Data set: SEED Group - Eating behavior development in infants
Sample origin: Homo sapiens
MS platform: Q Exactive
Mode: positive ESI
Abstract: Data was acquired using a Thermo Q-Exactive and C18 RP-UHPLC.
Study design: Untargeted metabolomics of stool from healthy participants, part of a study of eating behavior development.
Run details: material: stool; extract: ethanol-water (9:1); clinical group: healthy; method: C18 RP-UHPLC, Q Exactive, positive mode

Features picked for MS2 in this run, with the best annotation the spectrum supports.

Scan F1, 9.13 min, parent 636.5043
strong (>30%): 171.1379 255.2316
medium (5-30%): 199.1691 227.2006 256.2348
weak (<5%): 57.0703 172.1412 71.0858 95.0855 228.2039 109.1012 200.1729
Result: C34H70NO9+; most likely C34H66O9 as [M+NH4]+. No structure assigned. Estimated probability 0.98.
Fragment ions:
- 57.0703: C4H9+
- 171.1379: C10H19O2+
- 199.1691: C12H23O2+
- 227.2006: C14H27O2+
- 255.2316: C16H31O2+
Candidates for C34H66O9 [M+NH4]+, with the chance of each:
- CCCCCCCCCCCCCC(=O)OCCOCCOCCOCCOCCOCCOC(=O)CCCCCCC (in silico) 0.20
- CCCCCCCCCCCC(=O)OCCOCCOCCOCCOCCOCCOC(=O)CCCCCCCCC 0.03
- none of these 0.77

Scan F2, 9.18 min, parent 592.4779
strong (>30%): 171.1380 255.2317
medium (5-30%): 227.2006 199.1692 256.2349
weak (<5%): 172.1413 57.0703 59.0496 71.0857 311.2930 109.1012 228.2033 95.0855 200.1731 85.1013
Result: C32H66NO8+; most likely C32H62O8 as [M+NH4]+. No structure assigned. Class: Glycerolipids. Estimated probability 0.95.
Fragment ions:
- 57.0703: C4H9+
- 171.1380: C10H19O2+
- 199.1692: C12H23O2+
- 227.2006: C14H27O2+
- 255.2317: C16H31O2+
Candidates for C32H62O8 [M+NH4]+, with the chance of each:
- CCCCCCCCCCCCCC(=O)OCCOCCOCCOCCOCCOC(=O)CCCCCCC (in silico) 0.20
- CCCCCCCCCCCC(=O)OCCOCCOCCOCCOCCOC(=O)CCCCCCCCC 0.04
- none of these 0.76

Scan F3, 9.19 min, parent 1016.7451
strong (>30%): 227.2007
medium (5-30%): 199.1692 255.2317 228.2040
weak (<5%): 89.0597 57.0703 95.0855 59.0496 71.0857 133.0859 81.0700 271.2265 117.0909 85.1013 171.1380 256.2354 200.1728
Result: No annotation.

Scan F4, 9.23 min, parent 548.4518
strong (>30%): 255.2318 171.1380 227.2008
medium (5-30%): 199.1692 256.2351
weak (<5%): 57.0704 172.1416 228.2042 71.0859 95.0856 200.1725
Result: Composition C30H62NO7+; not identified further. Estimated probability 0.96.
Fragment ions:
- 57.0704: C4H9+
- 171.1380: C10H19O2+
- 199.1692: C12H23O2+
- 227.2008: C14H27O2+
- 255.2318: C16H31O2+

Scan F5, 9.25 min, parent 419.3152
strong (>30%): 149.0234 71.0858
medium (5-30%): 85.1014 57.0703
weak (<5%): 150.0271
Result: C26H43O4+ fits the precursor and fragments; [M+H]+ of C26H42O4. Structure not assigned.
Fragment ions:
- 57.0703: C4H9+
- 71.0858: C5H11+
- 85.1014: C6H13+
- 149.0234: C8H5O3+

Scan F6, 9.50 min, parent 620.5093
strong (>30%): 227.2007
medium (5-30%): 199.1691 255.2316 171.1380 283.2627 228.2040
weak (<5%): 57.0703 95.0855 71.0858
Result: Composition C34H70NO8+; not identified further. Estimated probability 0.99.
Fragment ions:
- 171.1380: C10H19O2+
- 199.1691: C12H23O2+
- 227.2007: C14H27O2+
- 255.2316: C16H31O2+
- 283.2627: C18H35O2+
